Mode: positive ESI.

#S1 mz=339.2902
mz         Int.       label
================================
93.0702    0.032      C7H9+
95.0858    0.154      C7H11+
97.0652    0.031      C6H9O+
97.1015    0.152      C7H13+
107.0858   0.044      C8H11+
109.1016   0.096      C8H13+
111.0807   0.029      C7H11O+
111.1174   0.081      C8H15+
114.0917   0.020
121.1018   0.107      C9H13+
123.1174   0.056      C9H15+
125.0966   0.032      C8H13O+
125.1328   0.021      C9H17+
128.1073   0.015
135.1174   0.110      C10H15+
137.1331   0.023      C10H17+
139.1123   0.036      C9H15O+
149.1331   0.068      C11H17+
151.1489   0.026      C11H19+
153.1279   0.024      C10H17O+
155.1546   0.016
163.1486   0.028      C12H19+
165.1647   0.016      C12H21+
247.2428   0.032      C18H31+ loss of C3H8O3
265.2541   0.036      C18H33O+ loss of C3H6O2
304.3100   0.038
322.3204   0.032
339.2903   1.000      C21H39O3+ (precursor)
ID: Ion formula C21H39O3+; adduct and structure open. Observed at 14.5 min.

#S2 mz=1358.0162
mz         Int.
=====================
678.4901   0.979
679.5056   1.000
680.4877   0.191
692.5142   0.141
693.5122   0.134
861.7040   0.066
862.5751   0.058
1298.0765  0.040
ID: No confident match or formula. Observed at 16.4 min.

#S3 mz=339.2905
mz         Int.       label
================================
93.0702    0.017      C7H9+
95.0858    0.107      C7H11+
97.0651    0.019      C6H9O+
97.1015    0.089      C7H13+
107.0858   0.029      C8H11+
109.1016   0.081      C8H13+
111.0808   0.017      C7H11O+
111.1172   0.048      C8H15+
113.0963   0.008      C7H13O+
121.1017   0.068      C9H13+
123.1173   0.033      C9H15+
125.0966   0.020      C8H13O+
135.1174   0.070      C10H15+
137.1329   0.016      C10H17+
139.1124   0.020      C9H15O+
149.1331   0.044      C11H17+
151.1485   0.015      C11H19+
153.1279   0.014      C10H17O+
155.1543   0.008
163.1488   0.026      C12H19+
165.1644   0.014      C12H21+
167.1440   0.011      C11H19O+
177.1646   0.012      C13H21+
191.1803   0.010      C14H23+
247.2431   0.034      C18H31+ loss of C3H8O3
265.2537   0.049      C18H33O+ loss of C3H6O2
321.2812   0.015      C21H37O2+ loss of H2O
339.2911   1.000      C21H39O3+ (precursor)
ID: Ion formula C21H39O3+; adduct and structure open. Observed at 15.6 min.

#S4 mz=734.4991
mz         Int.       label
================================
95.0859    0.122      C7H11+
97.1014    0.061      C7H13+
107.0859   0.033
109.1016   0.086      C8H13+
111.0807   0.042      C7H11O+
121.1015   0.053      C9H13+
123.1175   0.050      C9H15+
133.0864   0.032
135.1176   0.076      C10H15+
137.1331   0.048      C10H17+
149.1333   0.032
184.0742   0.792
199.1708   0.036
219.2127   0.058      C16H27+
227.2019   0.087      C14H27O2+
237.2220   0.068      C16H29O+
239.2390   0.080      C16H31O+
255.2334   0.066      C16H31O2+
311.2615   0.065
313.2753   0.141      C19H37O3+
324.2532   0.062
339.2904   0.042      C21H39O3+
549.4902   1.000      C35H65O4+
ID: PS 32:1, C38H72NO10P, [M+H]+; phosphatidylserine by its class-specific fragments. Observed at 15.7 min.

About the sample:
Organism: Homo sapiens
Mass spectrometer: LTQ Orbitrap Velos
Preparation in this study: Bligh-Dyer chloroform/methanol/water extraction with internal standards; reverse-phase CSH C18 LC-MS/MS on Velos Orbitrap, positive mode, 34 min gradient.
This injection: time: 24 h; strain: HEK293T-ACE2; material: cells; treatment: mock infection
Study: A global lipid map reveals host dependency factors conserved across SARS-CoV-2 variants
